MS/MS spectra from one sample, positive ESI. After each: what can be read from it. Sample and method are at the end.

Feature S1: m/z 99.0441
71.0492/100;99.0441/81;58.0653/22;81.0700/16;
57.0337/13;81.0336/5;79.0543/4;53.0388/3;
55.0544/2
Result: The ion is C5H7O2+. Confidence 1.00. Retention 5.0 min.
Candidates, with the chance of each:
Levulinic acid, CC(=O)CCC(=O)O as [M+H-H2O]+, p=0.30
2-methylbut-2-enedial, CC(C=O)=CC=O as [M+H]+, p=0.05
alpha-Angelica lactone, CC1=CCC(=O)O1 as [M+H]+, p=0.03
not listed, p=0.62
Assigned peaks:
57.0337: C3H5O+ (C2H2O lost)
71.0492: C4H7O+ (CO lost)
81.0336: C5H5O+ (H2O lost)
99.0441: precursor

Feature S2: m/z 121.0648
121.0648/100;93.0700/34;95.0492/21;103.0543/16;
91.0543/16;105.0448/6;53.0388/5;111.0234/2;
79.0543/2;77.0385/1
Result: The ion is C8H9O+. Confidence 1.00. Retention 5.0 min.
Assigned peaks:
53.0388: C4H5+ (C4H4O lost)
77.0385: C6H5+ (C2H4O lost)
79.0543: C6H7+ (C2H2O lost)
91.0543: C7H7+ (CH2O lost)
93.0700: C7H9+ (CO lost)
95.0492: C6H7O+ (C2H2 lost)
103.0543: C8H7+ (H2O lost)
121.0648: precursor

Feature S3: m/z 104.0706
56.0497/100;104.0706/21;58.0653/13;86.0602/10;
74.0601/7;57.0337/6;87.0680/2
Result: The ion is C4H10NO2+. Confidence 1.00. Retention 5.0 min.
Assigned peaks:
56.0497: C3H6N+ (CH4O2 lost)
57.0337: C3H5O+ (CH5NO lost)
58.0653: C3H8N+ (CH2O2 lost)
74.0601: C3H8NO+ (CH2O lost)
86.0602: C4H8NO+ (H2O lost)
104.0706: precursor

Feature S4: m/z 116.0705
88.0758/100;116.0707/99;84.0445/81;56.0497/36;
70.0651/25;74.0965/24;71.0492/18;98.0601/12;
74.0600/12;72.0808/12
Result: Likely formula C5H9NO2 ([M+H]+, ion C5H10NO2+). Confidence 0.91. Retention 5.0 min.
Assigned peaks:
56.0497: C3H6N+ (C2H4O2 lost)
70.0651: C4H8N+ (CH2O2 lost)
71.0492: C4H7O+ (CH3NO lost)
72.0808: C4H10N+ (CO2 lost)
74.0600: C3H8NO+ (C2H2O lost)
84.0445: C4H6NO+ (CH4O lost)
88.0758: C4H10NO+ (CO lost)
98.0601: C5H8NO+ (H2O lost)
116.0707: precursor

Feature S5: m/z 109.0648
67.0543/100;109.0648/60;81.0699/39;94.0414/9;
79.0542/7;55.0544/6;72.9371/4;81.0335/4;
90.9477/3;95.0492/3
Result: The ion is C7H9O+. Confidence 1.00. Retention 5.1 min.
Assigned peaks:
55.0544: C4H7+ (C3H2O lost)
67.0543: C5H7+ (C2H2O lost)
79.0542: C6H7+ (CH2O lost)
81.0699: C6H9+ (CO lost)
109.0648: precursor

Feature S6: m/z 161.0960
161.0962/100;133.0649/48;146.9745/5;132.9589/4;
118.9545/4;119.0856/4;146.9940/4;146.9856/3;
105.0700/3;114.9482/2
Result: The ion is C11H13O+. Confidence 1.00. Retention 5.1 min.
Assigned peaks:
105.0700: C8H9+ (C3H4O lost)
119.0856: C9H11+ (C2H2O lost)
133.0649: C9H9O+ (C2H4 lost)
161.0962: precursor

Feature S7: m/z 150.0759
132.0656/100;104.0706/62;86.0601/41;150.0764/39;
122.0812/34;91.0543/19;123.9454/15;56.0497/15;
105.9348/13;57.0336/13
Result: Likely formula C5H11NO4 ([M+H]+, ion C5H12NO4+). Confidence 0.98. Retention 5.1 min.
Candidates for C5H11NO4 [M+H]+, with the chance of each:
N-[1,3-dihydroxy-2-(hydroxymethyl)propan-2-yl]formamide, O=CNC(CO)(CO)CO, p=0.24
N-(2,3,4-trihydroxybutyl)formamide, O=CNCC(O)C(O)CO, p=0.06
not listed, p=0.70
Assigned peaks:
56.0497: C3H6N+ (C2H6O4 lost)
57.0336: C3H5O+ (C2H7NO3 lost)
86.0601: C4H8NO+ (CH2O2 + H2O lost)
104.0706: C4H10NO2+ (CH2O2 lost)
122.0812: C4H12NO3+ (CO lost)
132.0656: C5H10NO3+ (H2O lost)
150.0764: precursor

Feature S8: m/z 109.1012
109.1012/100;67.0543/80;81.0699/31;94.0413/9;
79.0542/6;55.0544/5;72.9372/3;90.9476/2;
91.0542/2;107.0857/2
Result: The ion is C8H13+. Confidence 1.00. Retention 5.1 min.
Assigned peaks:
55.0544: C4H7+ (C4H6 lost)
67.0543: C5H7+ (C3H6 lost)
79.0542: C6H7+ (C2H6 lost)
81.0699: C6H9+ (C2H4 lost)
109.1012: precursor

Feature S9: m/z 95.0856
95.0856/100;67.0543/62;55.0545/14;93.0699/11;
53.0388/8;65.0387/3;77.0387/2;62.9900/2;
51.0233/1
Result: The ion is C7H11+. Confidence 1.00. Retention 5.1 min.
Candidates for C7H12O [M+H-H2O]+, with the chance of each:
2E,4Z-Heptadien-1-ol, CCC=CC=CCO, p=0.11
not listed, p=0.89
Assigned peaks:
53.0388: C4H5+ (C3H6 lost)
55.0545: C4H7+ (C3H4 lost)
65.0387: C5H5+ (C2H6 lost)
67.0543: C5H7+ (C2H4 lost)
95.0856: precursor

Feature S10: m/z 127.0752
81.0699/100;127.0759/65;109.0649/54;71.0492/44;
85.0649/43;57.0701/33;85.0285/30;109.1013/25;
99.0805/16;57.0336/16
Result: The ion is C7H11O2+. Confidence 1.00. Retention 5.1 min.
Assigned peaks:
57.0336: C3H5O+ (C4H6O lost)
57.0701: C4H9+ (C3H2O2 lost)
71.0492: C4H7O+ (C3H4O lost)
81.0699: C6H9+ (CH2O2 lost)
85.0285: C4H5O2+ (C3H6 lost)
85.0649: C5H9O+ (C2H2O lost)
99.0805: C6H11O+ (CO lost)
109.0649: C7H9O+ (H2O lost)
127.0759: precursor

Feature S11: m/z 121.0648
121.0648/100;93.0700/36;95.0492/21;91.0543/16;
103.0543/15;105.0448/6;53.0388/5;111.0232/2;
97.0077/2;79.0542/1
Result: The ion is C8H9O+. Confidence 1.00. Retention 5.2 min.
Assigned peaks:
53.0388: C4H5+ (C4H4O lost)
91.0543: C7H7+ (CH2O lost)
93.0700: C7H9+ (CO lost)
95.0492: C6H7O+ (C2H2 lost)
103.0543: C8H7+ (H2O lost)
121.0648: precursor

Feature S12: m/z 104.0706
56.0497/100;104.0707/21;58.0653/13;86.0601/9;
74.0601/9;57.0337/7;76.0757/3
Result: The ion is C4H10NO2+. Confidence 1.00. Retention 5.2 min.
Assigned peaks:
56.0497: C3H6N+ (CH4O2 lost)
57.0337: C3H5O+ (CH5NO lost)
58.0653: C3H8N+ (CH2O2 lost)
74.0601: C3H8NO+ (CH2O lost)
86.0601: C4H8NO+ (H2O lost)
104.0707: precursor

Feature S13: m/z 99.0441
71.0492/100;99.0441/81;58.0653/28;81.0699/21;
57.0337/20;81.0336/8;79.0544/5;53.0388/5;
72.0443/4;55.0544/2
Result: The ion is C5H7O2+. Confidence 1.00. Retention 5.2 min.
Candidates, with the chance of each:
Levulinic acid, CC(=O)CCC(=O)O as [M+H-H2O]+, p=0.30
2-methylbut-2-enedial, CC(C=O)=CC=O as [M+H]+, p=0.05
alpha-Angelica lactone, CC1=CCC(=O)O1 as [M+H]+, p=0.03
not listed, p=0.62
Assigned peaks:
53.0388: C4H5+ (CH2O2 lost)
57.0337: C3H5O+ (C2H2O lost)
71.0492: C4H7O+ (CO lost)
81.0336: C5H5O+ (H2O lost)
99.0441: precursor

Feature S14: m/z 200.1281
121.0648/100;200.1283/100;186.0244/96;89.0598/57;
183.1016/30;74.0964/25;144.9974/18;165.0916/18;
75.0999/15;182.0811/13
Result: The ion is C10H18NO3+. Likely class: Phenol ethers. Confidence 0.99. Retention 5.2 min.
Assigned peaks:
89.0598: C4H9O2+ (C6H9NO lost)
121.0648: C8H9O+ (C2H9NO2 lost)
165.0916: C10H13O2+ (H2O + NH3 lost)
183.1016: C10H15O3+ (NH3 lost)
200.1283: precursor

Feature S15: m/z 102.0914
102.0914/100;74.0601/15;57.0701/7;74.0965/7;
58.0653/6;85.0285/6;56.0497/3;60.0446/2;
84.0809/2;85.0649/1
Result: The ion is C5H12NO+. Likely class: Carboxylic acids and derivatives. Confidence 1.00. Retention 5.3 min.
Assigned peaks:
56.0497: C3H6N+ (C2H6O lost)
57.0701: C4H9+ (CH3NO lost)
58.0653: C3H8N+ (C2H4O lost)
60.0446: C2H6NO+ (C3H6 lost)
74.0601: C3H8NO+ (C2H4 lost)
74.0965: C4H12N+ (CO lost)
84.0809: C5H10N+ (H2O lost)
85.0649: C5H9O+ (NH3 lost)
102.0914: precursor

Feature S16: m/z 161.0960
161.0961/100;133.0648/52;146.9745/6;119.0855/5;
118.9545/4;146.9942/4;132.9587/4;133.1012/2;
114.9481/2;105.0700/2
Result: The ion is C11H13O+. Confidence 1.00. Retention 5.3 min.
Assigned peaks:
119.0855: C9H11+ (C2H2O lost)
133.0648: C9H9O+ (C2H4 lost)
133.1012: C10H13+ (CO lost)
161.0961: precursor

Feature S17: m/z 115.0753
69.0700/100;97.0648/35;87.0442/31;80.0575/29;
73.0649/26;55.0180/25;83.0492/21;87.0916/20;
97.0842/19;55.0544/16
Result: Likely formula C6H10O2 ([M+H]+, ion C6H11O2+). Confidence 0.98. Retention 5.3 min.
Candidates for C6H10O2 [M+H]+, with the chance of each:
Caprolactone, O=C1CCCCCO1, p=0.26
3-hexenoic acid, CCC=CCC(=O)O, p=0.09
5-Hexanolide, CC1CCCC(=O)O1, p=0.04
4-Methyl-2-pentenoic acid, CC(C)C=CC(=O)O, p=0.04
not listed, p=0.57
Assigned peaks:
55.0180: C3H3O+ (C3H8O lost)
55.0544: C4H7+ (C2H4O2 lost)
69.0700: C5H9+ (CH2O2 lost)
73.0649: C4H9O+ (C2H2O lost)
83.0492: C5H7O+ (CH4O lost)
87.0442: C4H7O2+ (C2H4 lost)
97.0648: C6H9O+ (H2O lost)

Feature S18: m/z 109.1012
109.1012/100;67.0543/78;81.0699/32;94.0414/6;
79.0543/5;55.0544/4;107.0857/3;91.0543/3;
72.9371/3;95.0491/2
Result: The ion is C8H13+. Confidence 1.00. Retention 5.3 min.
Assigned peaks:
55.0544: C4H7+ (C4H6 lost)
67.0543: C5H7+ (C3H6 lost)
79.0543: C6H7+ (C2H6 lost)
81.0699: C6H9+ (C2H4 lost)
109.1012: precursor

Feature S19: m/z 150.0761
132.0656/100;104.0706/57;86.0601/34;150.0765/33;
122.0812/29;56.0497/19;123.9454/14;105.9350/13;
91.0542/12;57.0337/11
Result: Likely formula C5H11NO4 ([M+H]+, ion C5H12NO4+). Confidence 0.99. Retention 5.3 min.
Candidates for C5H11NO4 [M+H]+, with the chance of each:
N-[1,3-dihydroxy-2-(hydroxymethyl)propan-2-yl]formamide, O=CNC(CO)(CO)CO, p=0.24
N-(2,3,4-trihydroxybutyl)formamide, O=CNCC(O)C(O)CO, p=0.06
not listed, p=0.70
Assigned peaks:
56.0497: C3H6N+ (C2H6O4 lost)
57.0337: C3H5O+ (C2H7NO3 lost)
86.0601: C4H8NO+ (CH2O2 + H2O lost)
104.0706: C4H10NO2+ (CH2O2 lost)
122.0812: C4H12NO3+ (CO lost)
132.0656: C5H10NO3+ (H2O lost)
150.0765: precursor

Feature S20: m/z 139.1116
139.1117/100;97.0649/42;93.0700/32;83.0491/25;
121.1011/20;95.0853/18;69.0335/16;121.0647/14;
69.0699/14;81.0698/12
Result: The ion is C9H15O+. Confidence 0.99. Retention 5.3 min.
Assigned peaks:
69.0335: C4H5O+ (C5H10 lost)
69.0699: C5H9+ (C4H6O lost)
81.0698: C6H9+ (C3H6O lost)
83.0491: C5H7O+ (C4H8 lost)
93.0700: C7H9+ (C2H6O lost)
95.0853: C7H11+ (C2H4O lost)
97.0649: C6H9O+ (C3H6 lost)
121.1011: C9H13+ (H2O lost)
139.1117: precursor

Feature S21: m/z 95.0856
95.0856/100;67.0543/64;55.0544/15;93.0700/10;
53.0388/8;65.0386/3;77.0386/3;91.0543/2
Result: The ion is C7H11+. Confidence 1.00. Retention 5.3 min.
Assigned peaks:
53.0388: C4H5+ (C3H6 lost)
55.0544: C4H7+ (C3H4 lost)
65.0386: C5H5+ (C2H6 lost)
67.0543: C5H7+ (C2H4 lost)
95.0856: precursor

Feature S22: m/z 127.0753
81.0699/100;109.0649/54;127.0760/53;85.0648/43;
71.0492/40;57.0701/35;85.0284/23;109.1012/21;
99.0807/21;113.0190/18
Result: The ion is C7H11O2+. Confidence 1.00. Retention 5.4 min.
Assigned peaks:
57.0701: C4H9+ (C3H2O2 lost)
71.0492: C4H7O+ (C3H4O lost)
81.0699: C6H9+ (CH2O2 lost)
85.0284: C4H5O2+ (C3H6 lost)
85.0648: C5H9O+ (C2H2O lost)
99.0807: C6H11O+ (CO lost)
109.0649: C7H9O+ (H2O lost)
127.0760: precursor

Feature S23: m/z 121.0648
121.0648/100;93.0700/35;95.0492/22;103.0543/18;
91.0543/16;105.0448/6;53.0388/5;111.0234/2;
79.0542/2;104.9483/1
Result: The ion is C8H9O+. Confidence 1.00. Retention 5.4 min.
Assigned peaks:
53.0388: C4H5+ (C4H4O lost)
79.0542: C6H7+ (C2H2O lost)
91.0543: C7H7+ (CH2O lost)
93.0700: C7H9+ (CO lost)
95.0492: C6H7O+ (C2H2 lost)
103.0543: C8H7+ (H2O lost)
121.0648: precursor

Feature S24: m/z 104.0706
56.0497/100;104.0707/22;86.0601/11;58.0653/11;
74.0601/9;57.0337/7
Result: The ion is C4H10NO2+. Confidence 1.00. Retention 5.4 min.
Assigned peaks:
56.0497: C3H6N+ (CH4O2 lost)
57.0337: C3H5O+ (CH5NO lost)
58.0653: C3H8N+ (CH2O2 lost)
74.0601: C3H8NO+ (CH2O lost)
86.0601: C4H8NO+ (H2O lost)
104.0707: precursor

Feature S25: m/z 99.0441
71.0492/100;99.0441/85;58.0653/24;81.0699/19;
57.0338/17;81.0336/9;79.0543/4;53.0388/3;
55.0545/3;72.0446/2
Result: The ion is C5H7O2+. Confidence 1.00. Retention 5.4 min.
Candidates, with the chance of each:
Levulinic acid, CC(=O)CCC(=O)O as [M+H-H2O]+, p=0.30
2-methylbut-2-enedial, CC(C=O)=CC=O as [M+H]+, p=0.05
alpha-Angelica lactone, CC1=CCC(=O)O1 as [M+H]+, p=0.03
not listed, p=0.62
Assigned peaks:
57.0338: C3H5O+ (C2H2O lost)
71.0492: C4H7O+ (CO lost)
81.0336: C5H5O+ (H2O lost)
99.0441: precursor

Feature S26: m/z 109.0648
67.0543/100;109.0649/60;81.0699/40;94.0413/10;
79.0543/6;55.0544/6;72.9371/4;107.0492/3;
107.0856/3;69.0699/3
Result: The ion is C7H9O+. Confidence 1.00. Retention 5.4 min.
Assigned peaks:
55.0544: C4H7+ (C3H2O lost)
67.0543: C5H7+ (C2H2O lost)
79.0543: C6H7+ (CH2O lost)
81.0699: C6H9+ (CO lost)
109.0649: precursor

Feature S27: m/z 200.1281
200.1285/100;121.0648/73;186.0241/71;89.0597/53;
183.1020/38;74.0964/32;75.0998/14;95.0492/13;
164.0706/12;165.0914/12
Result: The ion is C10H18NO3+. Confidence 0.99. Retention 5.4 min.
Assigned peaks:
89.0597: C4H9O2+ (C6H9NO lost)
95.0492: C6H7O+ (C4H11NO2 lost)
121.0648: C8H9O+ (C2H9NO2 lost)
165.0914: C10H13O2+ (H2O + NH3 lost)
183.1020: C10H15O3+ (NH3 lost)
200.1285: precursor

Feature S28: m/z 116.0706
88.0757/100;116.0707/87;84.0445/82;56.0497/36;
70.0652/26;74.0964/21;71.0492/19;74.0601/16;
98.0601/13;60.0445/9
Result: Likely formula C5H9NO2 ([M+H]+, ion C5H10NO2+). Confidence 0.91. Retention 5.4 min.
Assigned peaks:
56.0497: C3H6N+ (C2H4O2 lost)
60.0445: C2H6NO+ (C3H4O lost)
70.0652: C4H8N+ (CH2O2 lost)
71.0492: C4H7O+ (CH3NO lost)
74.0601: C3H8NO+ (C2H2O lost)
84.0445: C4H6NO+ (CH4O lost)
88.0757: C4H10NO+ (CO lost)
98.0601: C5H8NO+ (H2O lost)
116.0707: precursor

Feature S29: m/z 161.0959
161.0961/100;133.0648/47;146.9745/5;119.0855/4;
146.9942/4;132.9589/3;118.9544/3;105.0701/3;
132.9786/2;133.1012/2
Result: The ion is C11H13O+. Confidence 1.00. Retention 5.5 min.
Assigned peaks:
105.0701: C8H9+ (C3H4O lost)
119.0855: C9H11+ (C2H2O lost)
133.0648: C9H9O+ (C2H4 lost)
161.0961: precursor

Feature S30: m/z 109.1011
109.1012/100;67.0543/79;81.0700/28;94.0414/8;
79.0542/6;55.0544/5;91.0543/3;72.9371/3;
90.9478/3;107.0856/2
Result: The ion is C8H13+. Confidence 1.00. Retention 5.5 min.
Assigned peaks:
55.0544: C4H7+ (C4H6 lost)
67.0543: C5H7+ (C3H6 lost)
79.0542: C6H7+ (C2H6 lost)
81.0700: C6H9+ (C2H4 lost)
109.1012: precursor

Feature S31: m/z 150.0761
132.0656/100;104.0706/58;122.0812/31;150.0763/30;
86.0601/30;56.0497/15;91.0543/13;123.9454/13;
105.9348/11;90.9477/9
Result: Likely formula C5H11NO4 ([M+H]+, ion C5H12NO4+). Confidence 0.99. Retention 5.5 min.
Candidates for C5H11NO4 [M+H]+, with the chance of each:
N-[1,3-dihydroxy-2-(hydroxymethyl)propan-2-yl]formamide, O=CNC(CO)(CO)CO, p=0.24
N-(2,3,4-trihydroxybutyl)formamide, O=CNCC(O)C(O)CO, p=0.06
not listed, p=0.70
Assigned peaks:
56.0497: C3H6N+ (C2H6O4 lost)
86.0601: C4H8NO+ (CH2O2 + H2O lost)
104.0706: C4H10NO2+ (CH2O2 lost)
122.0812: C4H12NO3+ (CO lost)
132.0656: C5H10NO3+ (H2O lost)
150.0763: precursor

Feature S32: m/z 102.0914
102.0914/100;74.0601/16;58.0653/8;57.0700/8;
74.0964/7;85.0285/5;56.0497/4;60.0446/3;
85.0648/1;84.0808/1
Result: The ion is C5H12NO+. Confidence 1.00. Retention 5.5 min.
Assigned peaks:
56.0497: C3H6N+ (C2H6O lost)
57.0700: C4H9+ (CH3NO lost)
58.0653: C3H8N+ (C2H4O lost)
60.0446: C2H6NO+ (C3H6 lost)
74.0601: C3H8NO+ (C2H4 lost)
74.0964: C4H12N+ (CO lost)
84.0808: C5H10N+ (H2O lost)
85.0648: C5H9O+ (NH3 lost)
102.0914: precursor

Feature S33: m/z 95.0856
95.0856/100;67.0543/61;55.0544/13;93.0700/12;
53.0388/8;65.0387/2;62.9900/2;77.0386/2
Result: The ion is C7H11+. Confidence 1.00. Retention 5.5 min.
Candidates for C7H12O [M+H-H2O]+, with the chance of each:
2E,4Z-Heptadien-1-ol, CCC=CC=CCO, p=0.11
not listed, p=0.89
Assigned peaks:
53.0388: C4H5+ (C3H6 lost)
55.0544: C4H7+ (C3H4 lost)
67.0543: C5H7+ (C2H4 lost)
95.0856: precursor

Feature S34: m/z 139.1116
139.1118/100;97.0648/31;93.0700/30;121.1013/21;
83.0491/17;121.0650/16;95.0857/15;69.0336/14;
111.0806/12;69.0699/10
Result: The ion is C9H15O+. Confidence 0.99. Retention 5.5 min.
Assigned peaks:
69.0336: C4H5O+ (C5H10 lost)
69.0699: C5H9+ (C4H6O lost)
83.0491: C5H7O+ (C4H8 lost)
93.0700: C7H9+ (C2H6O lost)
95.0857: C7H11+ (C2H4O lost)
97.0648: C6H9O+ (C3H6 lost)
111.0806: C7H11O+ (C2H4 lost)
121.1013: C9H13+ (H2O lost)
139.1118: precursor

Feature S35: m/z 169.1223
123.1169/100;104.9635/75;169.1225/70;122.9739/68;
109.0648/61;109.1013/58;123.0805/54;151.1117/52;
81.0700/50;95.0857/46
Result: The ion is C10H17O2+. Confidence 1.00. Retention 5.5 min.
Assigned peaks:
81.0700: C6H9+ (C4H8O2 lost)
95.0857: C7H11+ (C3H6O2 lost)
109.0648: C7H9O+ (C3H8O lost)
109.1013: C8H13+ (C2H4O2 lost)
123.0805: C8H11O+ (C2H6O lost)
123.1169: C9H15+ (CH2O2 lost)
151.1117: C10H15O+ (H2O lost)
169.1225: precursor

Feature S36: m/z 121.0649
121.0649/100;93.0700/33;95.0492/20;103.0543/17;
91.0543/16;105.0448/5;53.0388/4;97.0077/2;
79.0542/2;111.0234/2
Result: The ion is C8H9O+. Confidence 1.00. Retention 5.6 min.
Assigned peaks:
53.0388: C4H5+ (C4H4O lost)
79.0542: C6H7+ (C2H2O lost)
91.0543: C7H7+ (CH2O lost)
93.0700: C7H9+ (CO lost)
95.0492: C6H7O+ (C2H2 lost)
103.0543: C8H7+ (H2O lost)
121.0649: precursor

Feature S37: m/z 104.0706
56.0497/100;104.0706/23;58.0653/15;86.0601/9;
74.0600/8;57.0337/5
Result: The ion is C4H10NO2+. Confidence 1.00. Retention 5.6 min.
Assigned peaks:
56.0497: C3H6N+ (CH4O2 lost)
57.0337: C3H5O+ (CH5NO lost)
58.0653: C3H8N+ (CH2O2 lost)
74.0600: C3H8NO+ (CH2O lost)
86.0601: C4H8NO+ (H2O lost)
104.0706: precursor

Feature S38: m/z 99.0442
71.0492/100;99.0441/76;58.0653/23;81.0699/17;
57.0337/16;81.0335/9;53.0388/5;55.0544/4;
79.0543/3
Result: The ion is C5H7O2+. Confidence 1.00. Retention 5.6 min.
Candidates, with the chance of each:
Levulinic acid, CC(=O)CCC(=O)O as [M+H-H2O]+, p=0.30
2-methylbut-2-enedial, CC(C=O)=CC=O as [M+H]+, p=0.05
alpha-Angelica lactone, CC1=CCC(=O)O1 as [M+H]+, p=0.03
not listed, p=0.62
Assigned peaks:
53.0388: C4H5+ (CH2O2 lost)
57.0337: C3H5O+ (C2H2O lost)
71.0492: C4H7O+ (CO lost)
81.0335: C5H5O+ (H2O lost)
99.0441: precursor

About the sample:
MS platform: Q Exactive HF
Material: river surface water
Extract: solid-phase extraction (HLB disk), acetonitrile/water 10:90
Method: LC-HRMS Q Exactive HF, positive mode
Setting: river, Luxembourg monitoring
Title: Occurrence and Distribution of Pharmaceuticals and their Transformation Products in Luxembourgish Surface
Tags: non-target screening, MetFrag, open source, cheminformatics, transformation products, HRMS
